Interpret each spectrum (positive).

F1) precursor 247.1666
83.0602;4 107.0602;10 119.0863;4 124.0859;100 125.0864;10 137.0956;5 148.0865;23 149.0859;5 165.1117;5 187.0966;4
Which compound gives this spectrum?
Tentative composition C12H19N6+. Confidence 0.74. Observed at 730 s.
Fragment ions: 83.0602: C4H7N2+ | 107.0602: C6H7N2+ | 124.0859: C6H10N3+ | 148.0865: C8H10N3+ (loss of C4H9N3) | 187.0966: C10H11N4+ (loss of C2H8N2)

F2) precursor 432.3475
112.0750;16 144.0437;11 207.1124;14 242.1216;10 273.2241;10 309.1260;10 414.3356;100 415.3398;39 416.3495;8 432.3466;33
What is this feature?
Ion formula C27H46NO3+; adduct and structure open. Confidence 0.99. Observed at 273 s.
Fragment ions: 112.0750: C6H10NO+ | 144.0437: C9H6NO+ | 414.3356: C27H44NO2+ (loss of H2O) | 432.3466: C27H46NO3+ precursor

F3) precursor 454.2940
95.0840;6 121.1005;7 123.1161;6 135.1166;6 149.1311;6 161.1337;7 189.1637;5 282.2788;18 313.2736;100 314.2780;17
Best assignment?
[M+H]+ of LPE 16:0, C21H44NO7P (rule-based lipid annotation). Observed at 386 s.
Fragment ions: 121.1005: C9H13+ | 123.1161: C9H15+ | 135.1166: C10H15+ | 189.1637: C14H21+ | 282.2788: C18H36NO+ | 313.2736: C19H37O3+

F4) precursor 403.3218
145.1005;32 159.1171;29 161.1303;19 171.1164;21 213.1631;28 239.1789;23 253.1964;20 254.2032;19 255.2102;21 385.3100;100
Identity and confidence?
Ion formula C26H43O3+; adduct and structure open. Likely class: Steroids and steroid derivatives. Confidence 1.00. Observed at 307 s.
Fragment ions: 145.1005: C11H13+ | 159.1171: C12H15+ | 171.1164: C13H15+ | 213.1631: C16H21+ | 254.2032: C19H26+• | 255.2102: C19H27+ | 385.3100: C26H41O2+ (loss of H2O)

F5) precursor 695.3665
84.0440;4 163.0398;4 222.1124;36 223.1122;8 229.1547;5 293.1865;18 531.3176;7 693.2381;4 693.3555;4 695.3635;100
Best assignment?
C37H51N4O9+; most likely C37H50N4O9 as [M+H]+. No structure assigned. Likely class: Phenols. Confidence 0.93. Observed at 197 s.
Fragment ions: 84.0440: C4H6NO+ | 222.1124: C12H16NO3+ | 223.1122: C16H15O+ | 229.1547: C11H21N2O3+ | 293.1865: C16H25N2O3+ | 531.3176: C28H43N4O6+ | 695.3635: C37H51N4O9+ precursor
Ranked candidates for C37H50N4O9 [M+H]+: NCCCN(CCCCN(CCCNC(=O)CCc1ccc(O)c(O)c1)C(=O)CCc1ccc(O)c(O)c1)C(=O)CCc1ccc(O)c(O)c1 (0.19) | O=C(CCc1ccc(O)c(O)c1)NCCCNCCCCN(CCCNC(=O)CCc1ccc(O)c(O)c1)C(=O)CCc1ccc(O)c(O)c1 (in silico) (0.19) | not listed (0.62)

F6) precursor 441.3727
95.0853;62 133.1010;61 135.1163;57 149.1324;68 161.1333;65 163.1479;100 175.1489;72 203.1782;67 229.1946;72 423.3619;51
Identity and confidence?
[M+H]+, C30H48O2, CC1(C)C=CC2(C)CCC3(C)C(=CCC4C5(C)CCC(O)C(C)(CO)C5CCC43C)C2C1, Soyaspongenol C [level 2]. Belongs to Prenol lipids. Observed at 436 s.
Fragment ions: 95.0853: C7H11+ | 133.1010: C10H13+ | 135.1163: C10H15+ | 149.1324: C11H17+ | 163.1479: C12H19+ | 203.1782: C15H23+ | 229.1946: C17H25+ | 423.3619: C30H47O+ (loss of H2O)

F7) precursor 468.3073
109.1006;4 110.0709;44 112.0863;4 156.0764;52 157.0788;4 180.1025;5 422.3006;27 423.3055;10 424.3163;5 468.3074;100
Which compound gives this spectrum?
C24H42N3O6+; most likely C24H41N3O6 as [M+H]+. No structure assigned. Confidence 0.94. Observed at 243 s.
Fragment ions: 109.1006: C8H13+ | 110.0709: C5H8N3+ | 112.0863: C5H10N3+ | 156.0764: C6H10N3O2+ | 422.3006: C23H40N3O4+ (loss of CH2O2) | 424.3163: C23H42N3O4+ (loss of CO2) | 468.3074: C24H42N3O6+ precursor

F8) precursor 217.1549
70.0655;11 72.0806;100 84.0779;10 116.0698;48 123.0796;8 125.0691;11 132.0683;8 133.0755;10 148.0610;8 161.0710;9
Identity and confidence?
C10H21N2O3+; most likely C10H20N2O3 as [M+H]+. No structure assigned. Likely class: Carboxylic acids and derivatives. Confidence 0.92. Observed at 27 s.
Fragment ions: 70.0655: C4H8N+ | 72.0806: C4H10N+ | 116.0698: C5H10NO2+ | 123.0796: C8H11O+ (loss of C2H10N2O2) | 133.0755: C8H9N2+ (loss of C2H12O3)
Ranked candidates for C10H20N2O3 [M+H]+: Valylvaline, CC(C)C(N)C(=O)NC(C(=O)O)C(C)C (0.16) | not listed (0.84)

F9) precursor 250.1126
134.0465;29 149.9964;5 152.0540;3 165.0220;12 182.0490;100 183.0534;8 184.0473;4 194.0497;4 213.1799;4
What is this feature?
C11H16N5S+; most likely C11H15N5S as [M+H]+. No structure assigned. Likely class: Imidazopyrimidines. Confidence 0.98. Observed at 270 s.
Fragment ions: 134.0465: C5H4N5+ | 165.0220: C6H5N4S+ (loss of C5H11N) | 182.0490: C6H8N5S+ (loss of C5H8)
Ranked candidates for C11H15N5S [M+H]+: N-(3-methylbut-2-enyl)-2-methylsulfanyl-7H-purin-6-amine, CSc1nc(NCC=C(C)C)c2[nH]cnc2n1 (0.34) | not listed (0.66)

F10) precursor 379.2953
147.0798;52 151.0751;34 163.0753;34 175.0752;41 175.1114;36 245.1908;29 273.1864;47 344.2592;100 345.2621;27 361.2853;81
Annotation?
Tentative composition C22H39N2O3+. Confidence 0.54. Observed at 288 s.
Fragment ions: 147.0798: C10H11O+ | 151.0751: C9H11O2+ | 163.0753: C10H11O2+ | 175.0752: C11H11O2+ | 175.1114: C12H15O+ | 344.2592: C22H34NO2+ (loss of H2O + NH3) | 361.2853: C22H37N2O2+ (loss of H2O)

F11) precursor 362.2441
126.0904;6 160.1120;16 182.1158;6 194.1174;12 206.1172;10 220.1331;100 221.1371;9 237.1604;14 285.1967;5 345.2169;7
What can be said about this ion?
C20H32N3O3+ fits the precursor and fragments; [M+H]+ of C20H31N3O3. Structure not assigned. Observed at 223 s.
Fragment ions: 126.0904: C7H12NO+ | 160.1120: C11H14N+ | 194.1174: C11H16NO2+ | 206.1172: C12H16NO2+ | 220.1331: C13H18NO2+ | 237.1604: C13H21N2O2+ | 285.1967: C18H25N2O+ (loss of C2H7NO2) | 345.2169: C20H29N2O3+ (loss of NH3)

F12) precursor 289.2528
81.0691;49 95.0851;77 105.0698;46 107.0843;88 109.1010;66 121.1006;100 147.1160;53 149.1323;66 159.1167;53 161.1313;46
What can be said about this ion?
Ion formula C20H33O+; adduct and structure open. Confidence 1.00. Observed at 399 s.
Fragment ions: 81.0691: C6H9+ | 95.0851: C7H11+ | 105.0698: C8H9+ | 107.0843: C8H11+ | 109.1010: C8H13+ | 121.1006: C9H13+ | 147.1160: C11H15+ | 149.1323: C11H17+ | 159.1167: C12H15+ | 161.1313: C12H17+

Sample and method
Sample origin: Homo sapiens
Instrument: maXis
Preparation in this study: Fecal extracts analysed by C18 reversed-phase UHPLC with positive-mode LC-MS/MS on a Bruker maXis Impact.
Material: feces
Method: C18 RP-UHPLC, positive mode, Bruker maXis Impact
Treatment: baseline before ketone supplementation
Time: baseline
Data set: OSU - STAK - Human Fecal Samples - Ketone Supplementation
